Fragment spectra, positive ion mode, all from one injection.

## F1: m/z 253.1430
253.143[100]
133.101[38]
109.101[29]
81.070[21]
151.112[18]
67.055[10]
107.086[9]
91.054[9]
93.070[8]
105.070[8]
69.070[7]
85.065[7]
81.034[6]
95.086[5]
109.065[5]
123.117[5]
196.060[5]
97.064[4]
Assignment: Ion formula C14H21O4+; adduct and structure open. Confidence 0.99. It comes off at 302 s.

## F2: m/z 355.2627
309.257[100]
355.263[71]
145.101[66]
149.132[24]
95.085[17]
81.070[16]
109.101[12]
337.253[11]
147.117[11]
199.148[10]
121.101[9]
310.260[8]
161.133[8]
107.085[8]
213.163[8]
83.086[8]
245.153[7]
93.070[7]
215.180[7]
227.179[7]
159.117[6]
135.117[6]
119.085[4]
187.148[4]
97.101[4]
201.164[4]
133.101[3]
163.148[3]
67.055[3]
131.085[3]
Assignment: Fragments: 309.257 C23H33+, 149.132 C11H17+, 145.101 C11H13+. Ion formula C24H35O2+; adduct and structure open. Confidence 1.00. It comes off at 328 s.

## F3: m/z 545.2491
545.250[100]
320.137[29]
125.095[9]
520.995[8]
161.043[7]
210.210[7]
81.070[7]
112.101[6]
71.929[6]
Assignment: No annotation. It comes off at 328 s.

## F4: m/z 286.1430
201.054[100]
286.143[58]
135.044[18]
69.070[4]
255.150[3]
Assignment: The precursor loses C5H11N (piperidine) to 201.054. C17H19NO3, seen as [M+H]+. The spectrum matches Piperine, C1Oc2ccc(C=CC=CC(=O)N3CCCCC3)cc2O1 (MSI level 2). It comes off at 318 s.

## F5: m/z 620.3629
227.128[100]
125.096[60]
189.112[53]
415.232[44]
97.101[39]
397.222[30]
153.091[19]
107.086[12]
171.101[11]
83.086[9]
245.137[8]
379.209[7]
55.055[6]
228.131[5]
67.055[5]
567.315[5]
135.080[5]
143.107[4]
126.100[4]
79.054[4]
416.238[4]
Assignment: Fragments: 415.232 C21H35O8+, 397.222 C21H33O7+, 227.128 C12H19O4+, 189.112 C9H17O4+, 125.096 C8H13O+, 97.101 C7H13+. Best ion formula, uncertain: C30H54NO12+. It comes off at 334 s.

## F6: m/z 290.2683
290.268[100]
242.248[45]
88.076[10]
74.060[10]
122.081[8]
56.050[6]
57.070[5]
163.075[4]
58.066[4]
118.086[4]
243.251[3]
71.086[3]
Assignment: Fragments: 242.248 C15H32NO+, 88.076 C4H10NO+. Ion formula C16H36NO3+; adduct and structure open. Class: Organonitrogen compounds. Confidence 0.99. It comes off at 303 s.

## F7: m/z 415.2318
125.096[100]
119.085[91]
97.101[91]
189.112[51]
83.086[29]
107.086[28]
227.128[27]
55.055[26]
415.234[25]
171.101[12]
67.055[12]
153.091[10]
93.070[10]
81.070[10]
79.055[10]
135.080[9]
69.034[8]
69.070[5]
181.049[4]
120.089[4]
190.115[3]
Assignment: Assigned ions: 189.112 C9H17O4+, 125.096 C8H13O+, 119.085 C9H11+, 107.086 C8H11+, 97.101 C7H13+, 83.086 C6H11+. Ion formula C21H35O8+; adduct and structure open. Confidence 0.94. It comes off at 329 s.

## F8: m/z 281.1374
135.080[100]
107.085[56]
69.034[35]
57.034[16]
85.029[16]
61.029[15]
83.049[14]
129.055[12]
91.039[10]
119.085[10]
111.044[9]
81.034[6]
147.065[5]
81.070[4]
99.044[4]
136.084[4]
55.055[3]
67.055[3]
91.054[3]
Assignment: Assigned ions: 135.080 C9H11O+, 107.085 C8H11+, 69.034 C4H5O+, 57.034 C3H5O+. Ion formula C15H21O5+; adduct and structure open. Confidence 1.00. It comes off at 333 s.
Candidates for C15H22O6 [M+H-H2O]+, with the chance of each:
- 0.27 Cc1ccc(C2OC(CO)C(O)C(C(O)CO)O2)cc1C
- 0.09 Cc1ccc(C2OCC(O)C(C(O)C(O)CO)O2)cc1C
- 0.07 Cc1ccc(C2OCC(O)C(C(O)C(O)CO)O2)c(C)c1
- 0.57 something else

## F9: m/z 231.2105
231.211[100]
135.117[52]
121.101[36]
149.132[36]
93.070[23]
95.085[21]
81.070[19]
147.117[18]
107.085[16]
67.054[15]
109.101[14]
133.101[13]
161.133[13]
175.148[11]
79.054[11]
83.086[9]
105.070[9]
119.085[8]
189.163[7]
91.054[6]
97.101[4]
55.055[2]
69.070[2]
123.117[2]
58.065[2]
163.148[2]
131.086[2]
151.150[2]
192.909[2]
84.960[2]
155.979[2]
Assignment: Ion formula C17H27+; adduct and structure open. Confidence 1.00. It comes off at 332 s.
Candidates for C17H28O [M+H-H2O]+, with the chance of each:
- 0.05 OC1(C2CCC3CCCCC3C2)C2CCCCC21
- 0.05 8-(cyclohepten-1-yl)spiro[4.5]decan-8-ol, OC1(C2=CCCCCC2)CCC2(CCCC2)CC1
- 0.04 di(cycloocten-1-yl)methanol, OC(C1=CCCCCCC1)C1=CCCCCCC1
- 0.86 something else

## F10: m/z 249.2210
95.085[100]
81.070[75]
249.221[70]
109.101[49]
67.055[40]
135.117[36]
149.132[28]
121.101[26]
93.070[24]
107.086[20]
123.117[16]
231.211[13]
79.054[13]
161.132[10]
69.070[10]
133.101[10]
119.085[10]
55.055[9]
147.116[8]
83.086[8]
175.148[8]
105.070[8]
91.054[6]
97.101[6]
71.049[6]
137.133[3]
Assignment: Main product ions: 109.101 C8H13+, 95.085 C7H11+, 81.070 C6H9+, 67.055 C5H7+. Ion formula C17H29O+; adduct and structure open. Confidence 1.00. It comes off at 331 s.

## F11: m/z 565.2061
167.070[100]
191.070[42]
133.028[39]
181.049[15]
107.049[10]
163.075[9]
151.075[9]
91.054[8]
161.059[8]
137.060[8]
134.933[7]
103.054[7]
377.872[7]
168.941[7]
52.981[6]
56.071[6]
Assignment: Ion formula C31H33O10+; adduct and structure open. Confidence 0.93. It comes off at 293 s.

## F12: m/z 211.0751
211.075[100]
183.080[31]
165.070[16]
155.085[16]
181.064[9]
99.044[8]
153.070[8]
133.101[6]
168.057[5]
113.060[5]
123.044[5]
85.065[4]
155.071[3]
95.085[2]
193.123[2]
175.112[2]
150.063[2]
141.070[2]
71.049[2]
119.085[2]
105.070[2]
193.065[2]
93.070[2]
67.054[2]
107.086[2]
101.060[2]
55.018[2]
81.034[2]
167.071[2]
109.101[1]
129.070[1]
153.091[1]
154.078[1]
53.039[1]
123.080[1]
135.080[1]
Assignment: Ion formula C14H11O2+; adduct and structure open. Confidence 1.00. It comes off at 293 s.

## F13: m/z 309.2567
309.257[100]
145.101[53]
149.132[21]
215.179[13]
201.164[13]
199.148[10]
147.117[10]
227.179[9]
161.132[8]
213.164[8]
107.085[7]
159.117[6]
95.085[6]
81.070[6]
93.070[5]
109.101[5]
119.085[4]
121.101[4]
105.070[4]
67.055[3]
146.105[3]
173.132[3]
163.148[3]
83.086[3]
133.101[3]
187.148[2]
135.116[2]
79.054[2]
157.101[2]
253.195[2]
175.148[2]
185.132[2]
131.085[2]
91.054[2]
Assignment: Ion formula C23H33+; adduct and structure open. Possibly formed in the source. Confidence 0.96. It comes off at 324 s.

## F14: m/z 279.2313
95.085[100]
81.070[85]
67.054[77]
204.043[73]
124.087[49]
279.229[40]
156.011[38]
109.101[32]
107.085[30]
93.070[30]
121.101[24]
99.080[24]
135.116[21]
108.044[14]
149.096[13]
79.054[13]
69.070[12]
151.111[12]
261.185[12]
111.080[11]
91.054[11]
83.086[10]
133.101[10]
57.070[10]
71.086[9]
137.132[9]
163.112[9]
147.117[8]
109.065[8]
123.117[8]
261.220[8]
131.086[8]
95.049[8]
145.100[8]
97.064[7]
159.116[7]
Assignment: Ion formula C18H31O2+; adduct and structure open. Confidence 1.00. It comes off at 308 s.

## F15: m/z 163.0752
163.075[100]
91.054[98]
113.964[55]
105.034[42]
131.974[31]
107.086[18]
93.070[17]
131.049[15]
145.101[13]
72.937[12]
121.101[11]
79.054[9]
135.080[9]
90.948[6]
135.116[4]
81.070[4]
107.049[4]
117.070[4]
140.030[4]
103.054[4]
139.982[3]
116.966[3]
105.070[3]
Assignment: Ion formula C10H11O2+; adduct and structure open. Confidence 0.99. It comes off at 322 s.

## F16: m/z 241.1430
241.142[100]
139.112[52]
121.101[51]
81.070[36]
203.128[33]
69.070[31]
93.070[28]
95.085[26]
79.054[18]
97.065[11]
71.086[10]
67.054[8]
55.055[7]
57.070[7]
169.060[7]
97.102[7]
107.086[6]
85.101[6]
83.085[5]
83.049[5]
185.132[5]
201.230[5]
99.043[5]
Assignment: Ion formula C13H21O4+; adduct and structure open. Confidence 0.99. It comes off at 293 s.

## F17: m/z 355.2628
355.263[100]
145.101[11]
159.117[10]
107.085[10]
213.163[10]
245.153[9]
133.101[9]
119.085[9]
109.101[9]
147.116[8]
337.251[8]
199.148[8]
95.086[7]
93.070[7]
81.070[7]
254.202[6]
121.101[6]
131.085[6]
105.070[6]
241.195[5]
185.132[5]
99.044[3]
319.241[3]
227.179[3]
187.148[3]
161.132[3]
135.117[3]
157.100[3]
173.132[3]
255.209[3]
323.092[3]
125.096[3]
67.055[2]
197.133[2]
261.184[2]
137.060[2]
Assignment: Ion formula C24H35O2+; adduct and structure open. Confidence 1.00. It comes off at 297 s.

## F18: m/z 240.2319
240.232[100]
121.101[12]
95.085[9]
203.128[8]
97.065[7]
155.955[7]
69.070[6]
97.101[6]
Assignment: Ion formula C15H30NO+; adduct and structure open. Confidence 0.96. It comes off at 295 s.

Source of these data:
Sample origin: Homo sapiens
Instrument: Q Exactive
Sample: method: C18 reverse phase, positive mode, Q Exactive; time: visit 2; material: stool; extract: ethanol-water (9:1); treatment: baseline (normal sleep)
Study: ONR Primary - Stool
Keywords: metabolomics, GNPS, Humans, Sleep
